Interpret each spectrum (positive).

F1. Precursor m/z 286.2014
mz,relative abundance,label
101.0597,19,C5H9O2+
107.0857,26,C8H11+
123.1171,25,C9H15+
127.0754,12,C7H11O2+
129.0546,32,C6H9O3+
197.1327,22,C15H17+ (loss of H11NO4)
215.1429,26,C15H19O+ (loss of H9NO3)
233.1536,75,C15H21O2+ (loss of 2 H2O + NH3)
251.1638,100,C15H23O3+ (loss of H2O + NH3)
269.1746,85,C15H25O4+ (loss of NH3)
Assignment: The ion is C15H28NO4+. It comes off at 9.5 min.

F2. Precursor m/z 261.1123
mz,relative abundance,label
69.0351,3,
161.0609,3,
173.0966,4,
175.0753,23,C11H11O2+ (loss of C4H6O2)
175.1118,2,
215.1066,36,C14H15O2+ (loss of CH2O2)
217.1223,2,
225.0909,18,C15H13O2+ (loss of 2 H2O)
243.1014,100,C15H15O3+ (loss of H2O)
261.1114,34,C15H17O4+ precursor
Assignment: The ion is C15H17O4+. It comes off at 8.8 min.

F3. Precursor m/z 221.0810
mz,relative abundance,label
162.0676,3,C10H10O2+•
178.0624,3,C10H10O3+•
188.0474,1,
189.0548,2,C11H9O3+ (loss of CH4O)
190.0624,22,C11H10O3+•
191.0336,5,C10H7O4+ (loss of C2H6)
191.0702,2,C11H11O3+ (loss of CH2O)
193.0859,19,C11H13O3+ (loss of CO)
206.0573,16,C11H10O4+•
221.0807,100,C12H13O4+ precursor
Assignment: The ion is C12H13O4+. Class: Cinnamic acids and derivatives. It comes off at 9.2 min.

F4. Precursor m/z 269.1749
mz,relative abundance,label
101.0601,41,C5H9O2+
107.0858,38,C8H11+
123.1170,33,C9H15+
127.0756,21,C7H11O2+
129.0547,42,C6H9O3+
197.1323,33,C15H17+ (loss of H8O4)
215.1428,37,C15H19O+ (loss of 3 H2O)
233.1534,92,C15H21O2+ (loss of 2 H2O)
251.1639,100,C15H23O3+ (loss of H2O)
269.1738,60,C15H25O4+ precursor
Assignment: The ion is C15H25O4+. Co-elutes with F1, which gives this ion as a fragment: possibly formed in the source. It comes off at 9.5 min.

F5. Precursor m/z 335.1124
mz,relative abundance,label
97.0288,15,C5H5O2+
167.0339,42,C8H7O4+
221.0805,13,C12H13O4+
233.1171,17,C14H17O3+
243.1015,19,C15H15O3+ (loss of C2H4O4)
261.1116,15,C15H17O4+ (loss of C2H2O3)
271.0961,26,C16H15O4+ (loss of CH2O2 + H2O)
289.1068,79,C16H17O5+ (loss of CH2O2)
317.1020,22,C17H17O6+ (loss of H2O)
335.1122,100,C17H19O7+ precursor
Assignment: The ion is C17H19O7+. It comes off at 10.0 min.

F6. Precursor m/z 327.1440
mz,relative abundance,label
69.0705,41,C5H9+
81.0703,7,C6H9+
89.0602,4,C4H9O2+
107.0857,8,C8H11+
109.1014,8,C8H13+
123.1170,42,C9H15+
141.0183,4,
151.1117,100,C10H15O+
291.1952,4,
327.1437,49,C16H23O7+ precursor
Assignment: The ion is C16H23O7+. It comes off at 9.5 min.

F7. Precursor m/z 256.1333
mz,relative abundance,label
91.0546,22,C7H7+
105.0338,100,C7H5O+
117.0700,57,C9H9+
122.0599,5,C7H8NO+
133.0857,7,
134.0964,59,C9H12N+
238.1224,22,C16H16NO+ (loss of H2O)
239.1069,12,C16H15O2+ (loss of NH3)
239.1479,9,
256.1330,73,C16H18NO2+ precursor
Assignment: C16H18NO2+; most likely C16H17NO2 as [M+H]+. No structure assigned. Class: Benzene and substituted derivatives. It comes off at 9.7 min.
Ranked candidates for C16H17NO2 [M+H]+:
N-Benzoyl-L-phenylalaninol, O=C(NC(CO)Cc1ccccc1)c1ccccc1: 0.42
not listed: 0.58

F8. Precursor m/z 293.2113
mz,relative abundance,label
81.0715,9,
107.0858,22,C8H11+
125.0961,12,C8H13O+
133.1014,11,C10H13+
147.1168,10,C11H15+
149.0963,8,C10H13O+
189.1130,8,
257.1900,12,C18H25O+ (loss of 2 H2O)
275.2004,100,C18H27O2+ (loss of H2O)
293.2106,58,C18H29O3+ precursor
Assignment: The ion is C18H29O3+. It comes off at 9.9 min.

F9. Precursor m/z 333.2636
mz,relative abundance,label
67.0550,7,C5H7+
81.0704,17,C6H9+
95.0859,20,C7H11+
109.1014,16,C8H13+
123.1170,11,C9H15+
135.1170,8,C10H15+
243.2105,8,C18H27+ (loss of H10O5)
261.2210,18,C18H29O+ (loss of H8O4)
279.2318,100,C18H31O2+ (loss of 3 H2O)
297.2424,46,C18H33O3+ (loss of 2 H2O)
Assignment: C18H37O5+; most likely C18H36O5 as [M+H]+. No structure assigned. Class: Fatty Acyls. It comes off at 10.2 min.

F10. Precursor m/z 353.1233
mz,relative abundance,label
97.0288,10,C5H5O2+
99.0444,4,
173.1324,3,
221.0807,100,C12H13O4+
299.2010,5,
317.1017,19,C17H17O6+ (loss of 2 H2O)
317.2109,15,
335.1127,5,C17H19O7+ (loss of H2O)
335.2213,13,
353.1232,34,C17H21O8+ precursor
Assignment: C17H21O8+; most likely C17H20O8 as [M+H]+. No structure assigned. It comes off at 9.6 min.

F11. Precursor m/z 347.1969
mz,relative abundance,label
120.0809,55,C8H10N+
137.0961,28,C9H13O+
165.0909,71,C10H13O2+
182.1176,22,C10H16NO2+
284.1647,13,C18H22NO2+ (loss of CH5NO2)
301.1903,28,C18H25N2O2+ (loss of CH2O2)
302.1743,20,C18H24NO3+ (loss of CH3NO)
329.1849,13,
330.1699,8,C19H24NO4+ (loss of NH3)
347.1955,100,C19H27N2O4+ precursor
Assignment: The ion is C19H27N2O4+. It comes off at 9.1 min.

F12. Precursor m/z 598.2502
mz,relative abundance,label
120.0810,40,C8H10N+
137.0960,12,C9H13O+
165.0910,43,C10H13O2+
166.0863,14,C9H12NO2+
284.1640,16,C18H22NO2+
302.1747,36,C18H24NO3+
358.2007,9,C21H28NO4+
404.2062,100,C22H30NO6+
422.2167,33,C22H32NO7+
580.2404,10,C28H38NO12+ (loss of H2O)
Assignment: Ion formula probably C28H40NO13+. It comes off at 8.8 min.

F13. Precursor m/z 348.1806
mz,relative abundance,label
109.1014,10,C8H13+
120.0810,76,C8H10N+
137.0961,44,C9H13O+
155.1068,14,C9H15O2+
165.0910,75,C10H13O2+
166.0862,16,C9H12NO2+
284.1642,21,C18H22NO2+ (loss of CH2O2 + H2O)
302.1748,100,C18H24NO3+ (loss of CH2O2)
330.1699,33,C19H24NO4+ (loss of H2O)
348.1805,51,C19H26NO5+ precursor
Assignment: C19H26NO5+; most likely C19H25NO5 as [M+H]+. No structure assigned. It comes off at 10.1 min.
Ranked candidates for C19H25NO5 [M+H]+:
CC(C(=O)O)C1CCC(C(=O)NC(Cc2ccccc2)C(=O)O)CC1: 0.11
not listed: 0.89

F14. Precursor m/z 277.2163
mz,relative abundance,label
67.0549,5,C5H7+
81.0704,7,C6H9+
93.0703,7,C7H9+
95.0860,7,C7H11+
107.0859,6,C8H11+
121.1013,24,C9H13+
135.1168,23,C10H15+
149.1325,8,C11H17+
259.2059,9,C18H27O+ (loss of H2O)
277.2159,100,C18H29O2+ precursor
Assignment: The ion is C18H29O2+. It comes off at 9.8 min.

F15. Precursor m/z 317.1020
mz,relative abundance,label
67.9648,8,
67.9687,4,
97.0017,4,
97.0287,34,C5H5O2+
135.1170,3,
195.0657,3,
233.0807,85,C13H13O4+ (loss of C4H4O2)
289.1071,3,
299.1992,4,
317.1017,100,C17H17O6+ precursor
Assignment: Ion formula probably C17H17O6+. Possibly formed in the source. It comes off at 10.0 min.

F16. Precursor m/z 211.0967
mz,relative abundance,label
99.0445,3,
109.1015,5,C8H13+
135.1166,6,
137.0599,4,
153.0911,5,C9H13O2+ (loss of C2H2O2)
154.0624,52,C8H10O3+•
169.0858,100,C9H13O3+ (loss of C2H2O)
193.1217,4,
193.1586,5,
211.0962,15,C11H15O4+ precursor
Assignment: C11H15O4+; most likely C11H14O4 as [M+H]+. No structure assigned. It comes off at 9.3 min.
Ranked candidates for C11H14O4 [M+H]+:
3',4',5'-Trimethoxyacetophenone, COc1cc(C(C)=O)cc(OC)c1OC: 0.10
not listed: 0.90

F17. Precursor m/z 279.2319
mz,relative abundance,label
67.0548,9,C5H7+
81.0704,16,C6H9+
95.0859,19,C7H11+
109.1014,14,C8H13+
121.1012,6,C9H13+
123.1170,8,C9H15+
135.1169,7,C10H15+
243.2106,7,C18H27+ (loss of 2 H2O)
261.2211,20,C18H29O+ (loss of H2O)
279.2316,100,C18H31O2+ precursor
Assignment: The ion is C18H31O2+. Class: Fatty Acyls. Possibly formed in the source. It comes off at 10.2 min.

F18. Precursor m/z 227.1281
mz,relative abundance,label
95.0859,9,C7H11+
100.1125,8,
107.0858,5,C8H11+
121.1014,6,C9H13+
135.1168,25,C10H15+ (loss of C2H4O4)
145.1012,9,C11H13+ (loss of CH6O4)
163.1117,52,C11H15O+ (loss of CH2O2 + H2O)
181.1222,15,C11H17O2+ (loss of CH2O2)
209.1660,6,
227.1276,100,C12H19O4+ precursor
Assignment: C12H19O4+; most likely C12H18O4 as [M+H]+. No structure assigned. It comes off at 9.4 min.

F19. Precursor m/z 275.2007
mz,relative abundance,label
105.0703,5,C8H9+
107.0858,4,C8H11+
119.0857,8,C9H11+
133.1012,12,C10H13+
145.1013,4,C11H13+
147.1168,7,C11H15+
159.1169,4,C12H15+
239.1791,5,C18H23+ (loss of 2 H2O)
257.1897,10,C18H25O+ (loss of H2O)
275.2004,100,C18H27O2+ precursor
Assignment: The ion is C18H27O2+. Class: Fatty Acyls. It comes off at 9.9 min.

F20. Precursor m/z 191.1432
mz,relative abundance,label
69.0341,5,C4H5O+
107.0858,9,C8H11+ (loss of C5H8O)
109.1014,6,C8H13+ (loss of C5H6O)
121.1013,6,C9H13+ (loss of C4H6O)
133.1012,100,C10H13+ (loss of C3H6O)
137.0961,17,C9H13O+ (loss of C4H6)
149.1324,16,C11H17+ (loss of C2H2O)
163.1479,4,C12H19+ (loss of CO)
173.1324,13,C13H17+ (loss of H2O)
191.1429,39,C13H19O+ precursor
Assignment: The ion is C13H19O+. It comes off at 9.2 min.

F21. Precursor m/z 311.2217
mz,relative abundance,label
107.0860,22,C8H11+
109.1017,19,C8H13+
125.0962,61,C8H13O+
127.1119,25,C8H15O+
155.1066,25,C9H15O2+
193.1585,39,C13H21O+
211.1691,55,C13H23O2+
275.2003,79,C18H27O2+ (loss of 2 H2O)
293.2106,100,C18H29O3+ (loss of H2O)
311.2211,57,C18H31O4+ precursor
Assignment: The ion is C18H31O4+. It comes off at 9.8 min.

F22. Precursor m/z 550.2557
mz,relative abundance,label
136.0757,35,C8H10NO+
159.0917,45,C10H11N2+
165.0910,42,C10H13O2+
188.0705,15,C11H10NO2+
318.1698,15,C18H24NO4+
323.1753,24,C20H23N2O2+
341.1860,23,C20H25N2O3+
504.2494,50,C29H34N3O5+ (loss of CH2O2)
532.2436,24,C30H34N3O6+ (loss of H2O)
550.2541,100,C30H36N3O7+ precursor
Assignment: C30H36N3O7+; most likely C30H35N3O7 as [M+H]+. No structure assigned. It comes off at 9.9 min.

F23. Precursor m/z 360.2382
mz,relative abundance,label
113.0597,7,C6H9O2+
137.0963,6,C9H13O+
139.0751,11,C8H11O2+
157.0859,45,C8H13O3+
189.1121,9,C9H17O4+
237.1485,12,
289.1799,8,C18H25O3+ (loss of H9NO3)
307.1891,12,
325.2005,100,C18H29O5+ (loss of H2O + NH3)
343.2109,45,C18H31O6+ (loss of NH3)
Assignment: The ion is C18H34NO6+. It comes off at 9.6 min.

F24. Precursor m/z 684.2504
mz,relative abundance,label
97.0287,6,C5H5O2+
153.0545,2,
167.0340,3,
181.0857,2,
221.0806,81,C12H13O4+
275.0909,14,C15H15O5+
317.1040,1,
335.1123,62,C17H19O7+
353.1227,100,C17H21O8+
515.1765,4,C23H31O13+
Assignment: C31H42NO16+; most likely C31H38O16 as [M+NH4]+. No structure assigned. It comes off at 8.9 min.

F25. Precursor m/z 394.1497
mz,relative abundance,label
68.0938,3,
84.0448,6,C4H6NO+
96.0448,5,C5H6NO+
97.0288,9,C5H5O2+
114.0553,16,C5H8NO2+
138.0549,10,C7H8NO2+
156.0654,7,C7H10NO3+
190.0622,3,
221.0807,100,C12H13O4+
394.1494,83,C19H24NO8+ precursor
Assignment: Ion formula probably C19H24NO8+. It comes off at 9.9 min.

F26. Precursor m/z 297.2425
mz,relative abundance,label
67.0548,7,C5H7+
81.0704,16,C6H9+
95.0859,21,C7H11+
109.1014,15,C8H13+
123.1169,11,C9H15+
137.1324,7,C10H17+
243.2108,7,C18H27+ (loss of 3 H2O)
261.2211,21,C18H29O+ (loss of 2 H2O)
279.2317,100,C18H31O2+ (loss of H2O)
297.2422,45,C18H33O3+ precursor
Assignment: The ion is C18H33O3+. It comes off at 10.2 min.

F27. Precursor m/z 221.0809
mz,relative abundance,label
147.0437,1,C9H7O2+ (loss of C3H6O2)
162.0674,5,C10H10O2+•
178.0623,3,C10H10O3+•
189.0548,2,C11H9O3+ (loss of CH4O)
190.0623,23,C11H10O3+•
191.0338,5,C10H7O4+ (loss of C2H6)
191.0702,2,C11H11O3+ (loss of CH2O)
193.0859,21,C11H13O3+ (loss of CO)
206.0572,13,C11H10O4+•
221.0807,100,C12H13O4+ precursor
Assignment: The ion is C12H13O4+. Class: Cinnamic acids and derivatives. It comes off at 10.2 min.

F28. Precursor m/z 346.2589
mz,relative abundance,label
107.0859,20,C8H11+
109.1015,22,C8H13+
155.1064,30,C9H15O2+
173.1173,91,C9H17O3+
189.1122,20,
195.1381,50,
213.1486,58,C12H21O3+
275.2006,100,C18H27O2+ (loss of H9NO3)
293.2112,46,C18H29O3+ (loss of 2 H2O + NH3)
311.2216,17,C18H31O4+ (loss of H2O + NH3)
Assignment: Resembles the [M+NH4]+ spectrum of FA 18:1;O3 (m/z 348.2744); the precursor differs by -H2. So [M+NH4]+ of C18H32O5. The formula is firmer than the structure. It comes off at 9.9 min.

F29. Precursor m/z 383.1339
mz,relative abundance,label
81.0340,7,C5H5O+
85.0289,2,
109.0286,4,C6H5O2+
127.0390,2,
190.0622,3,
193.0860,2,
221.0807,100,C12H13O4+
239.0910,2,
365.1228,26,C18H21O8+ (loss of H2O)
383.1335,25,C18H23O9+ precursor
Assignment: The ion is C18H23O9+. Class: Cinnamic acids and derivatives. It comes off at 9.2 min.

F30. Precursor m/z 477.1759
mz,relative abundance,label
100.1124,28,
177.0545,17,C10H9O3+
181.0862,7,C10H13O3+
221.0810,15,C12H13O4+
239.0912,100,C12H15O5+
346.1407,45,C19H22O6+•
361.1641,56,C20H25O6+
382.1409,8,
413.1600,12,C23H25O7+ (loss of CH2O2 + H2O)
441.1538,24,C24H25O8+ (loss of 2 H2O)
Assignment: Ion formula probably C24H29O10+. It comes off at 9.1 min.

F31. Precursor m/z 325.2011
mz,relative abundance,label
57.0341,5,C3H5O+
125.0962,7,C8H13O+
137.0962,9,C9H13O+
139.0754,6,C8H11O2+
189.1120,9,C9H17O4+
217.1229,6,
235.1329,15,C14H19O3+ (loss of C4H10O2)
289.1792,11,C18H25O3+ (loss of 2 H2O)
307.1902,14,C18H27O4+ (loss of H2O)
325.2007,100,C18H29O5+ precursor
Assignment: The ion is C18H29O5+. It comes off at 9.6 min.

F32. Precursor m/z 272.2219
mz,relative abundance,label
71.0497,26,C4H7O+
95.0859,15,C7H11+
125.0962,24,C8H13O+
133.1012,57,C10H13+
143.1066,40,C8H15O2+
149.1325,23,C11H17+
167.1431,98,C11H19O+
201.1641,16,C15H21+ (loss of H9NO3)
219.1743,100,C15H23O+ (loss of 2 H2O + NH3)
237.1850,30,C15H25O2+ (loss of H2O + NH3)
Assignment: C15H30NO3+; most likely C15H26O3 as [M+NH4]+. No structure assigned. It comes off at 10.2 min.

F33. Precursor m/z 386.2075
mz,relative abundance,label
137.0961,28,C9H13O+
159.0916,50,C10H11N2+
165.0909,51,C10H13O2+
182.1175,16,C10H16NO2+
188.0706,12,C11H10NO2+
323.1752,20,C20H23N2O2+ (loss of CH5NO2)
340.2017,37,C20H26N3O2+ (loss of CH2O2)
341.1857,19,C20H25N2O3+ (loss of CH3NO)
368.1966,16,C21H26N3O3+ (loss of H2O)
386.2068,100,C21H28N3O4+ precursor
Assignment: C21H28N3O4+; most likely C21H27N3O4 as [M+H]+. No structure assigned. Class: Carboxylic acids and derivatives. It comes off at 9.0 min.

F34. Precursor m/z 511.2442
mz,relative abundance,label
120.0809,42,C8H10N+
136.0756,44,C8H10NO+
165.0910,49,C10H13O2+
284.1641,16,C18H22NO2+
300.1598,13,C18H22NO3+
302.1753,14,C18H24NO3+
318.1696,18,C18H24NO4+
465.2382,49,C27H33N2O5+ (loss of CH2O2)
493.2332,16,C28H33N2O6+ (loss of H2O)
511.2432,100,C28H35N2O7+ precursor
Assignment: C28H35N2O7+; most likely C28H34N2O7 as [M+H]+. No structure assigned. Class: Carboxylic acids and derivatives. It comes off at 10.0 min.

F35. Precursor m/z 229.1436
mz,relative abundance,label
81.0704,6,C6H9+
105.0701,4,C8H9+
121.1014,4,C9H13+
123.1169,8,C9H15+
147.1168,44,C11H15+ (loss of CH6O4)
157.1010,6,C12H13+ (loss of H8O4)
165.1273,30,C11H17O+ (loss of CH2O2 + H2O)
175.1117,10,C12H15O+ (loss of 3 H2O)
193.1222,7,C12H17O2+ (loss of 2 H2O)
229.1432,100,C12H21O4+ precursor
Assignment: Tentative: FA 12:2;O2 (C12H20O4, [M+H]+). It comes off at 9.7 min.

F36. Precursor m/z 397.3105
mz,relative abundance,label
68.0302,15,
97.0652,20,C6H9O+
107.0858,50,C8H11+
125.0963,28,C8H13O+
253.1939,15,
255.2103,34,C19H27+
271.2053,24,C19H27O+
361.2896,15,C27H37+ (loss of 2 H2O)
379.2993,57,C27H39O+ (loss of H2O)
397.3096,100,C27H41O2+ precursor
Assignment: The ion is C27H41O2+. Class: Steroids and steroid derivatives. It comes off at 9.8 min.

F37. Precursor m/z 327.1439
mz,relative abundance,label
68.0163,16,
69.0704,37,C5H9+
89.0602,16,C4H9O2+
98.9845,12,
123.1169,46,C9H15+
133.0860,14,C6H13O3+
151.1118,100,C10H15O+
291.1942,24,
309.2059,29,
327.1431,46,C16H23O7+ precursor
Assignment: The ion is C16H23O7+. It comes off at 10.0 min.

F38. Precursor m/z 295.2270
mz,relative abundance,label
67.0549,12,C5H7+
81.0704,20,C6H9+
93.0703,12,C7H9+
95.0859,19,C7H11+
107.0858,13,C8H11+
121.1013,42,C9H13+
135.1169,26,C10H15+
259.2054,22,C18H27O+ (loss of 2 H2O)
277.2161,86,C18H29O2+ (loss of H2O)
295.2265,100,C18H31O3+ precursor
Assignment: The ion is C18H31O3+. It comes off at 9.8 min.

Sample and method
Organism or sample type: Solanum
MS platform: Q Exactive Plus
Preparation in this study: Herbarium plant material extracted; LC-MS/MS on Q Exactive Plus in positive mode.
Material: herbarium plant specimen
Method: positive mode, Q Exactive Plus
Project: RFA Herbarium Solanum samples 2018
Tags: Solanum, Herbarium
Repository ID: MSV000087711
